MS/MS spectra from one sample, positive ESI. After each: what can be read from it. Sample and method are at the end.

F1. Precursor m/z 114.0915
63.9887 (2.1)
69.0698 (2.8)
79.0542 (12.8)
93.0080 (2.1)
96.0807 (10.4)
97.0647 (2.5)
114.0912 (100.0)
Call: Composition C6H12NO+; not identified further. (p = 1.00). Elutes at 0.1 min.
Assigned peaks: 69.0698 = C5H9+ (loss of CH3NO); 79.0542 = C6H7+ (loss of H2O + NH3); 96.0807 = C6H10N+ (loss of H2O); 97.0647 = C6H9O+ (loss of NH3); 114.0912 = precursor

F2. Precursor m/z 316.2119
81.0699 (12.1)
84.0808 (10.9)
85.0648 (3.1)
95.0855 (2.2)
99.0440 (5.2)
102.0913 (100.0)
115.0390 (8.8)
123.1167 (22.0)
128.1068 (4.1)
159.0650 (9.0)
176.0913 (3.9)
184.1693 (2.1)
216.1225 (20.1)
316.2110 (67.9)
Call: C16H30NO5+; most likely C16H29NO5 as [M+H]+. No structure assigned. Likely class: Fatty Acyls. (p = 0.88). Elutes at 0.6 min.
Assigned peaks: 81.0699 = C6H9+; 84.0808 = C5H10N+; 99.0440 = C5H7O2+; 102.0913 = C5H12NO+; 115.0390 = C5H7O3+; 123.1167 = C9H15+ (loss of C7H15NO5); 128.1068 = C7H14NO+ (loss of C9H16O4); 159.0650 = C7H11O4+ (loss of C9H19NO); 216.1225 = C10H18NO4+ (loss of C6H12O); 316.2110 = precursor
Candidates for C16H29NO5 [M+H]+, with the chance of each: COC(=O)CCC(=O)OCCN1C(C)(C)CC(O)CC1(C)C (11%); CC1(C)CC(OC(=O)CCCC(=O)O)CC(C)(C)N1CCO (in silico) (3%); COC(=O)CCC(=O)OC1CC(C)(C)N(CCO)C(C)(C)C1 (in silico) (3%); other (83%)

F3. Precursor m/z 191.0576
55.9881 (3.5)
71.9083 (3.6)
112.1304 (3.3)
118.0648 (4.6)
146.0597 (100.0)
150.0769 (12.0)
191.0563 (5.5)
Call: No annotation. Elutes at 0.9 min.

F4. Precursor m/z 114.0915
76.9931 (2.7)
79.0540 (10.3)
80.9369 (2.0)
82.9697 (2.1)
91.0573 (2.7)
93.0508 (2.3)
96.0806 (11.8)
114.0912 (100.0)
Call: Composition C6H12NO+; not identified further. (p = 1.00). Elutes at 0.9 min.
Assigned peaks: 79.0540 = C6H7+ (loss of H2O + NH3); 96.0806 = C6H10N+ (loss of H2O); 114.0912 = precursor
Candidates, with the chance of each: Aminocaproic acid, NCCCCCC(=O)O as [M+H-H2O]+ (30%); 6-aminobicyclo[3.1.0]hexan-2-ol, NC1C2CCC(O)C12 as [M+H]+ (5%); other (65%)

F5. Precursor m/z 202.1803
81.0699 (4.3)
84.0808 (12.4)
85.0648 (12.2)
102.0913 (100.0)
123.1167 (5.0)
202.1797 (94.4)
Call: 4-Hydroxy-1-(2-hydroxyethyl)-2,2,6,6-tetramethylpiperidine, C11H23NO2, [M+H]+, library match (level 2). SMILES C1C(O)CC(C)(C)N(CCO)C1(C)C. Elutes at 1.4 min.
Assigned peaks: 81.0699 = C6H9+ (loss of C5H15NO2); 84.0808 = C5H10N+ tetrahydropyridinium (piperidine type); 85.0648 = C5H9O+ (loss of C6H15NO); 102.0913 = C5H12NO+ (loss of C6H12O); 123.1167 = C9H15+ (loss of C2H9NO2); 202.1797 = precursor

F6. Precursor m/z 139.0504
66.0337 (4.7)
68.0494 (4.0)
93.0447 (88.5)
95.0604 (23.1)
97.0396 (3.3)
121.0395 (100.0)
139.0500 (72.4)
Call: [M+H]+, C6H6N2O2, O=C(O)C=Cc1c[nH]cn1, Urocanic acid [level 2] Isomers are not excluded. Belongs to Organoheterocyclic compounds > Azoles. Elutes at 1.5 min.
Assigned peaks: 66.0337 = C4H4N+ (loss of C2H3NO2); 68.0494 = C4H6N+ (loss of C2HNO2); 93.0447 = C5H5N2+ (loss of CH2O2); 95.0604 = C5H7N2+ (loss of CO2); 97.0396 = C4H5N2O+ (loss of C2H2O); 121.0395 = C6H5N2O+ (loss of H2O); 139.0500 = precursor

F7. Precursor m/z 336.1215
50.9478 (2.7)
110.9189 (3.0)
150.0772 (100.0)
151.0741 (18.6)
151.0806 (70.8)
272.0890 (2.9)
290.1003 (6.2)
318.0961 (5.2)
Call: No annotation. Elutes at 1.5 min.

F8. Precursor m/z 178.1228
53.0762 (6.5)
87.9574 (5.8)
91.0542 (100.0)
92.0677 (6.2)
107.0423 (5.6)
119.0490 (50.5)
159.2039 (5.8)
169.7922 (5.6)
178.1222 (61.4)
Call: Composition C11H16NO+; not identified further. (p = 1.00). Elutes at 1.9 min.
Assigned peaks: 91.0542 = C7H7+ (loss of C4H9NO); 119.0490 = C8H7O+ (loss of C3H9N); 178.1222 = precursor

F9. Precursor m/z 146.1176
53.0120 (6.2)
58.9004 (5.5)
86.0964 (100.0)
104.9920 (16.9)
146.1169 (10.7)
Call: Composition C7H16NO2+; not identified further. Likely class: Carboxylic acids and derivatives. (p = 0.99). Elutes at 2.2 min.
Assigned peaks: 86.0964 = C5H12N+ (loss of C2H4O2); 146.1169 = precursor

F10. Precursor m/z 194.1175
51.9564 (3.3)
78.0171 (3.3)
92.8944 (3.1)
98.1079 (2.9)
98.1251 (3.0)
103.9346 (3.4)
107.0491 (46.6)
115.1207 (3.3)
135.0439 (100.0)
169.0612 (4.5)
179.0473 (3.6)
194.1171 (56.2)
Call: Composition C11H16NO2+; not identified further. (p = 0.99). Elutes at 6.4 min.
Assigned peaks: 107.0491 = C7H7O+ (loss of C4H9NO); 135.0439 = C8H7O2+ (loss of C3H9N); 194.1171 = precursor

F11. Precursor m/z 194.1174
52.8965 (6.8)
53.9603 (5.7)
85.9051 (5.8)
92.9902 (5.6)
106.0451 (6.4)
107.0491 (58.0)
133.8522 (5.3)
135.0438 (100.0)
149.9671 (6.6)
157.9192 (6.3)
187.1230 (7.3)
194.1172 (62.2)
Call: Composition C11H16NO2+; not identified further. (p = 0.97). Elutes at 7.3 min.
Assigned peaks: 107.0491 = C7H7O+ (loss of C4H9NO); 135.0438 = C8H7O2+ (loss of C3H9N); 194.1172 = precursor

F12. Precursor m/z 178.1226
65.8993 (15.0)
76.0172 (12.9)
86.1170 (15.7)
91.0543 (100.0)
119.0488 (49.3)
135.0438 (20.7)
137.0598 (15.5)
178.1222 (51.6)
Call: C11H16NO+; most likely C11H15NO as [M+H]+. No structure assigned. (p = 0.96). Elutes at 7.8 min.
Assigned peaks: 91.0543 = C7H7+ (loss of C4H9NO); 119.0488 = C8H7O+ (loss of C3H9N); 178.1222 = precursor

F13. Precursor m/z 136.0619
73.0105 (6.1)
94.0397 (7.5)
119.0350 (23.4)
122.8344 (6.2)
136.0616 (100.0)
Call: Composition C5H6N5+; not identified further. Likely class: Imidazopyrimidines. (p = 1.00). Elutes at 8.5 min.
Assigned peaks: 94.0397 = C4H4N3+ (loss of CH2N2); 119.0350 = C5H3N4+ (loss of NH3); 136.0616 = precursor

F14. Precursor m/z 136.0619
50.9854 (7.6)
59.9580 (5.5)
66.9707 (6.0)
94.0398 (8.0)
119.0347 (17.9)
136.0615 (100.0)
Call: Composition C5H6N5+; not identified further. Likely class: Imidazopyrimidines. (p = 1.00). Elutes at 9.4 min.
Assigned peaks: 94.0398 = C4H4N3+ (loss of CH2N2); 119.0347 = C5H3N4+ (loss of NH3); 136.0615 = precursor

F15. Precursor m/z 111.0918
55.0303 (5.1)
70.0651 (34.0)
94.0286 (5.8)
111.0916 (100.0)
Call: Composition C6H11N2+; not identified further. (p = 0.99). Elutes at 12.2 min.
Assigned peaks: 70.0651 = C4H8N+ (loss of C2H3N); 111.0916 = precursor

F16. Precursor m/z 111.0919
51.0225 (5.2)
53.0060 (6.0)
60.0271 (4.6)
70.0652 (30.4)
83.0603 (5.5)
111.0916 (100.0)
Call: Composition C6H11N2+; not identified further. (p = 0.99). Elutes at 12.6 min.
Assigned peaks: 51.0225 = C4H3+ (loss of C2H8N2); 70.0652 = C4H8N+ (loss of C2H3N); 83.0603 = C4H7N2+ (loss of C2H4); 111.0916 = precursor

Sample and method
Acquired on: Thermo Fusion
Material: metabolite standards
Run type: standard
Method: positive ion mode
Dataset: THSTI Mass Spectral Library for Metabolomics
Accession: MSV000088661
